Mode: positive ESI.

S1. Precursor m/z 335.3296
95.0854 39 C7H11+
97.1010 29 C7H13+
109.1010 41 C8H13+
111.1166 21 C8H15+
121.1009 17 C9H13+
123.1166 24 C9H15+
135.1163 19 C10H15+
149.1321 16 C11H17+
301.2882 66 C22H37+
319.2988 100 C22H39O+
Call: Composition C23H43O+; not identified further. This ion alone may not settle the call. tR 2094 s.

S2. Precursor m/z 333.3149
95.0854 9 C7H11+
97.1011 10 C7H13+
109.1011 13 C8H13+
111.1167 15 C8H15+
123.1166 11 C9H15+
137.1322 7 C10H17+
207.1741 6 C14H23O+
249.2209 7 C17H29O+
315.3044 11 C23H39+
333.3140 100 C23H41O+ (precursor)
Call: Composition C23H41O+; not identified further. tR 2130 s.

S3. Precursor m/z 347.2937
97.1011 21 C7H13+
107.0490 21 C7H7O+
135.0802 100 C9H11O+
149.0958 84 C10H13O+
151.0751 64 C9H11O2+
161.0958 27 C11H13O+
175.1115 48 C12H15O+
179.1064 27 C11H15O2+
203.1426 36 C14H19O+
347.2935 44 C23H39O2+ (precursor)
Call: Composition C23H39O2+; not identified further. tR 2134 s.

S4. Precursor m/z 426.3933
97.0647 13 C6H9O+
109.1010 4 C8H13+
125.0594 50 C7H9O2+
127.1114 6 C8H15O+
284.3306 100 C19H42N+
310.3101 5 C20H40NO+
340.3922 4 C23H50N+
368.3514 9 C23H46NO2+
Call: C26H52NO3+; most likely C26H51NO3 as [M+H]+. No structure assigned. tR 2401 s.

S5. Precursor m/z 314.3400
296.3316 4 C20H42N+
297.3349 1
314.3418 100 C20H44NO+ (precursor)
Call: C20H44NO+; most likely C20H43NO as [M+H]+. No structure assigned. tR 2470 s.

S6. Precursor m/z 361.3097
97.1011 6 C7H13+
111.1168 10 C8H15+
125.1323 5 C9H17+
135.0802 29 C9H11O+
147.0801 7 C10H11O+
149.0957 7 C10H13O+
151.0752 9 C9H11O2+
165.0908 8 C10H13O2+
175.1115 100 C12H15O+
361.3095 64 C24H41O2+ (precursor)
Call: The ion is best explained as C24H41O2+. tR 2478 s.

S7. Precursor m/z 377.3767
95.0854 22 C7H11+
97.1010 22 C7H13+
109.1010 39 C8H13+
121.1010 19 C9H13+
123.1167 39 C9H15+
125.0958 20 C8H13O+
149.1321 18 C11H17+
167.1427 21 C11H19O+
191.1790 18 C14H23+
377.3784 100 C26H49O+ (precursor)
Call: Best ion formula, uncertain: C26H49O+. tR 2853 s.

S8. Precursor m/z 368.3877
97.1010 2 C7H13+
111.1165 1 C8H15+
125.1323 1 C9H17+
274.0704 1
312.3253 6 C20H42NO+
324.3619 1 C22H46N+
340.0812 1
368.3881 100 C24H50NO+ (precursor)
Call: Composition C24H50NO+; not identified further. tR 3025 s.

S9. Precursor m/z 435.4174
95.0855 78 C7H11+
97.1011 55 C7H13+
109.1010 94 C8H13+
111.1167 40 C8H15+
113.0596 37 C6H9O2+
123.1166 93 C9H15+
137.1322 100 C10H17+
151.1479 46 C11H19+
183.1376 71 C11H19O2+
417.4083 34 C29H53O+
Call: Composition C29H55O2+; not identified further. tR 3177 s.

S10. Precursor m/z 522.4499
153.0907 71 C9H13O2+
179.1427 12 C12H19O+
184.0730 14 C9H12O4+•
197.1531 23 C12H21O2+
209.1531 98 C13H21O2+
270.3151 36 C18H40N+
326.3045 100 C20H40NO2+
448.3775 28 C28H50NO3+
504.4387 12 C32H58NO3+
522.4506 86 C32H60NO4+ (precursor)
Call: C32H60NO4+; most likely C32H59NO4 as [M+H]+. No structure assigned. tR 3218 s.

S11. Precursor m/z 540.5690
268.2994 20 C18H38N+
272.2941 2 C17H38NO+
283.2818 2
284.2944 4 C18H38NO+
296.3305 6 C20H42N+
297.3342 2
312.3255 19 C20H42NO+
521.5458 2
522.5595 17 C35H72NO+
540.5703 100 C35H74NO2+ (precursor)
Call: C35H74NO2+; most likely C35H73NO2 as [M+H]+. No structure assigned. tR 3229 s.

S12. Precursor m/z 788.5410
132.9092 7
184.0729 100 C5H15NO4P+
185.0762 13
274.7310 6
330.4031 6
407.0724 7
466.8477 7
570.4596 7
604.5350 12
670.6631 7
Call: Composition C42H79NO10P+; not identified further. Likely class: Glycerophospholipids. tR 3244 s.

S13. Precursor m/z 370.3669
282.3152 4 C19H40N+
310.3462 100 C21H44N+
Call: Composition C23H48NO2+; not identified further. Likely class: Fatty Acyls. tR 3260 s.

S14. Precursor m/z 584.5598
95.0853 6 C7H11+
264.2679 40 C18H34N+
265.2519 15 C18H33O+
282.2785 63 C18H36NO+
284.2939 16 C18H38NO+
300.2888 66 C18H38NO2+
318.2993 29 C18H40NO3+
528.3674 14
548.5385 18 C36H70NO2+
566.5484 100 C36H72NO3+
Call: Level 3: C36H73NO4 | [M+H]+ | Cer 36:0;O3 or isomer. Class: ceramide. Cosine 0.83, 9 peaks. tR 3317 s.

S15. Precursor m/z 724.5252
93.0698 14 C7H9+
95.0854 18 C7H11+
121.1009 16 C9H13+
177.1634 16 C13H21+
243.2102 17 C18H27+
292.2994 13 C20H38N+
335.2573 100 C21H35O3+
337.2727 68 C21H37O3+
361.2727 28 C23H37O3+
390.2757 32 C20H41NO4P+
Call: C41H75NO7P+; most likely C41H74NO7P as [M+H]+. No structure assigned. Likely class: Glycerophospholipids. tR 3331 s.

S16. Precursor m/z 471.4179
173.0958 36 C12H13O+
177.0907 4 C11H13O2+
201.1270 100 C14H17O+
219.1374 6 C14H19O2+
471.4191 54 C32H55O2+ (precursor)
Call: Best ion formula, uncertain: C32H55O2+. tR 3425 s.

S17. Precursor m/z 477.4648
95.0854 74 C7H11+
97.1011 53 C7H13+
109.1010 100 C8H13+
111.1167 44 C8H15+
123.1166 93 C9H15+
137.1322 97 C10H17+
151.1478 46 C11H19+
165.1635 37 C12H21+
183.1376 54 C11H19O2+
477.4604 37 C32H61O2+ (precursor)
Call: Composition C32H61O2+; not identified further. tR 3452 s.

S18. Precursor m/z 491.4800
95.0854 73 C7H11+
97.1010 34 C7H13+
109.1009 100 C8H13+
111.1166 28 C8H15+
113.0595 100 C6H9O2+
123.0801 33 C8H11O+
123.1165 91 C9H15+
137.0957 41 C9H13O+
137.1320 74 C10H17+
151.1478 52 C11H19+
Call: Best ion formula, uncertain: C33H63O2+. tR 3503 s.

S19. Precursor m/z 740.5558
95.0854 7 C7H11+
109.1010 5 C8H13+
266.2838 9 C18H36N+
363.2887 6 C23H39O3+
364.2603 17 C18H39NO4P+
370.4039 24 C24H52NO+
371.4073 11
377.3041 100 C24H41O3+
391.3202 7 C25H43O3+
Call: Composition C42H79NO7P+; not identified further. Likely class: Glycerophospholipids. tR 3523 s.

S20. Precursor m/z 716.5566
95.0854 5 C7H11+
109.1010 4 C8H13+
184.0728 9 C5H15NO4P+
280.2989 8 C19H38N+
327.2884 31 C20H39O3+
339.2885 100 C21H39O3+
378.2757 16 C19H41NO4P+
Call: Composition C40H79NO7P+; not identified further. Likely class: Glycerophospholipids. tR 3547 s.

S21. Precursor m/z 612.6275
268.2992 19 C18H38N+
296.3303 36 C20H42N+
454.4606 28 C29H60NO2+
468.4759 22 C30H62NO2+
496.5079 23 C32H66NO2+
510.5233 26 C33H68NO2+
524.5382 28 C34H70NO2+
538.5536 29 C35H72NO2+
594.6164 30 C39H80NO2+
612.6273 100 C39H82NO3+ (precursor)
Call: Ion C39H82NO3+; neutral C39H81NO3, RDBE 0; structure open. tR 3614 s.

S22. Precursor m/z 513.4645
173.0959 11 C12H13O+
201.1272 69 C14H17O+
219.1377 5 C14H19O2+
513.4664 100 C35H61O2+ (precursor)
Call: Level 4: C35H60O2 | [M+H]+. tR 3618 s.

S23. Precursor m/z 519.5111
95.0854 71 C7H11+
97.1011 56 C7H13+
109.1010 100 C8H13+
111.1167 46 C8H15+
123.1166 90 C9H15+
137.1321 95 C10H17+
151.1478 43 C11H19+
165.1634 34 C12H21+
183.1376 49 C11H19O2+
519.5038 44
Call: C35H67O2+; most likely C35H66O2 as [M+H]+. No structure assigned. tR 3668 s.
Structure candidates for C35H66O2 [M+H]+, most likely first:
  12% CCCCCCCCCCCCCCCCCCCCCCCCCCCCCCC1=CC(C)OC1=O (in silico)
  88% something else

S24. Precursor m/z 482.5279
226.2525 12 C15H32N+
240.2681 3 C16H34N+
254.2838 15 C17H36N+
268.2995 15 C18H38N+
272.2947 2 C17H38NO+
282.3150 3 C19H40N+
296.3306 13 C20H42N+
300.3254 2 C19H42NO+
464.5185 10 C32H66N+
482.5287 100 C32H68NO+ (precursor)
Call: C32H68NO+; most likely C32H67NO as [M+H]+. No structure assigned. Likely class: Organonitrogen compounds. tR 3728 s.
Structure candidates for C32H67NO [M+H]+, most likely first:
  7% CCCCCCCCCCCCCCCCCC[NH+]([O-])CCCCCCCCCCCCCC (in silico)
  6% N,N-dihexadecylhydroxylamine, CCCCCCCCCCCCCCCCN(O)CCCCCCCCCCCCCCCC
  87% something else

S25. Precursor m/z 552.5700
240.2320 8 C15H30NO+
268.2994 100 C18H38N+
286.3095 23 C18H40NO+
296.3307 35 C20H42N+
300.3253 10 C19H42NO+
352.3929 7 C24H50N+
534.5568 64 C36H72NO+
Call: C36H74NO2+; most likely C36H73NO2 as [M+H]+. No structure assigned. tR 3775 s.

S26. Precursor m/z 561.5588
95.0854 77 C7H11+
97.1010 56 C7H13+
109.1010 100 C8H13+
111.1167 47 C8H15+
121.1008 20 C9H13+
123.1166 100 C9H15+
137.1321 75 C10H17+
151.1479 37 C11H19+
165.1635 24 C12H21+
183.1376 21 C11H19O2+
Call: Best ion formula, uncertain: C38H73O2+. tR 3818 s.

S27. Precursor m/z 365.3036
95.0855 21 C7H11+
97.1011 8 C7H13+
107.0853 4 C8H11+
109.1011 14 C8H13+
121.1009 9 C9H13+
123.1166 8 C9H15+
133.1009 4 C10H13+
135.1166 6 C10H15+
291.2678 13 C20H35O+
365.3042 100 C23H41O3+ (precursor)
Call: Composition C23H41O3+; not identified further. Likely class: Glycerolipids. tR 3865 s.

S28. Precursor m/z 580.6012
95.0855 20 C7H11+
97.1011 20 C7H13+
109.1008 26 C8H13+
123.1167 34 C9H15+
296.3299 18 C20H42N+
298.3100 18 C19H40NO+
506.5653 18 C35H72N+
534.5593 32 C36H72NO+
550.5917 23 C37H76NO+
562.5896 100 C38H76NO+
Call: C38H78NO2+; most likely C38H77NO2 as [M+H]+. No structure assigned. tR 3892 s.

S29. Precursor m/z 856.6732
95.0853 8 C7H11+
97.1012 5 C7H13+
109.1011 5 C8H13+
184.0728 100 C5H15NO4P+
185.0766 9
265.2519 7 C18H33O+
377.3765 11 C26H49O+
715.6572 80 C47H87O4+
Call: Composition C49H95NO8P+; not identified further. Likely class: Glycerophospholipids. tR 3967 s.

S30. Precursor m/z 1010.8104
95.0854 8 C7H11+
109.1009 6 C8H13+
121.1009 4 C9H13+
135.1164 5 C10H15+
154.0259 14 C3H9NO4P+
265.2518 15 C18H33O+
310.3097 25 C20H40NO+
408.2861 6 C20H43NO5P+
603.5334 100 C39H71O4+
Call: C59H113NO9P+; most likely C59H112NO9P as [M+H]+. No structure assigned. Likely class: Glycerophospholipids. tR 4000 s.
Structure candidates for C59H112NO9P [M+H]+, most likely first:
  44% CCCCCCCCC=CCCCCCCCC(=O)OCC(COP(=O)(O)OCCNC(=O)CCCCCCCCCCCCCCCCC)OC(=O)CCCCCCCC=CCCCCCCCC
  56% something else

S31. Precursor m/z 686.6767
252.2680 12 C17H34N+
264.2681 100 C18H34N+
282.2787 20 C18H36NO+
292.2993 15 C20H38N+
554.6135 9
555.6170 7
Call: Head-group and chain ions give ceramide: Cer 18:1;O2/28:1, C46H89NO3, [M+H-H2O]+. tR 4041 s.

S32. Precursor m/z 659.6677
95.0854 74 C7H11+
97.1010 62 C7H13+
109.1009 100 C8H13+
111.1166 48 C8H15+
113.0594 46 C6H9O2+
123.1165 88 C9H15+
137.1320 61 C10H17+
151.1477 35 C11H19+
155.1060 33 C9H15O2+
641.6611 24 C45H85O+
Call: Formula only (level 4): ion C45H87O2+; adduct uncertain. tR 4071 s.

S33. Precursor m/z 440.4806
300.3251 4 C19H42NO+
310.3459 73 C21H44N+
311.3539 7
312.3616 32 C21H46N+
328.3564 100 C21H46NO+
396.4550 4 C27H58N+
440.4813 88 C29H62NO+ (precursor)
Call: Composition C29H62NO+; not identified further. tR 4126 s.

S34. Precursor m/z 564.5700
282.3151 7 C19H40N+
298.3099 100 C19H40NO+
326.3410 9 C21H44NO+
Call: Composition C37H74NO2+; not identified further. tR 4126 s.

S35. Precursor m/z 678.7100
323.3301 31 C22H43O+
354.3722 2 C23H48NO+
356.3875 1 C23H50NO+
660.7012 9 C45H90NO+
678.7111 100 C45H92NO2+ (precursor)
Call: Best ion formula, uncertain: C45H92NO2+. tR 4153 s.

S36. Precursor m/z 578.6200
95.0855 3 C7H11+
97.1011 1 C7H13+
109.1010 2 C8H13+
121.1010 1 C9H13+
123.1166 1 C9H15+
135.1167 1 C10H15+
239.2367 1 C16H31O+
265.2519 2 C18H33O+
298.3103 2 C19H40NO+
578.6213 100 C39H80NO+ (precursor)
Call: Composition C39H80NO+; not identified further. tR 4196 s.

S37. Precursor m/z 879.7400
575.5012 14
577.5175 6
597.4840 17
599.5003 5
601.5162 4
603.5328 6
623.4990 5 C39H68NaO4+
625.5151 5
720.7582 5
879.7396 100 C55H100NaO6+ (precursor)
Call: C55H100NaO6+; most likely C55H100O6 as [M+Na]+. No structure assigned. Likely class: Glycerolipids. tR 4254 s.

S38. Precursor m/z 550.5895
95.0854 5 C7H11+
97.1011 2 C7H13+
109.1010 3 C8H13+
282.3151 25 C19H40N+
283.3184 5
296.3306 16 C20H42N+
297.3341 3
298.3100 2 C19H40NO+
532.5807 4 C37H74N+
550.5899 100 C37H76NO+ (precursor)
Call: Composition C37H76NO+; not identified further. tR 4255 s.

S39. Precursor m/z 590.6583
97.1011 2 C7H13+
111.1167 1 C8H15+
284.3308 26 C19H42N+
296.3307 1 C20H42N+
340.3931 13 C23H50N+
352.3929 1 C24H50N+
590.6589 100 C41H84N+ (precursor)
Call: Composition C41H84N+; not identified further. Likely class: Organonitrogen compounds. tR 4569 s.
Structure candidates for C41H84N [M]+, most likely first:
  20% [(Z)-docos-13-enyl]-heptadecyl-dimethylazanium, CCCCCCCCC=CCCCCCCCCCCCC[N+](C)(C)CCCCCCCCCCCCCCCCC
  80% something else

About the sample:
Sample origin: Homo sapiens
Mass spectrometer: LTQ Orbitrap Velos
Method: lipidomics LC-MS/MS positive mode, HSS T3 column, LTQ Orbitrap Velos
Treatment: mock infection
Material: primary human airway epithelial cells
Time: 12 h
Project: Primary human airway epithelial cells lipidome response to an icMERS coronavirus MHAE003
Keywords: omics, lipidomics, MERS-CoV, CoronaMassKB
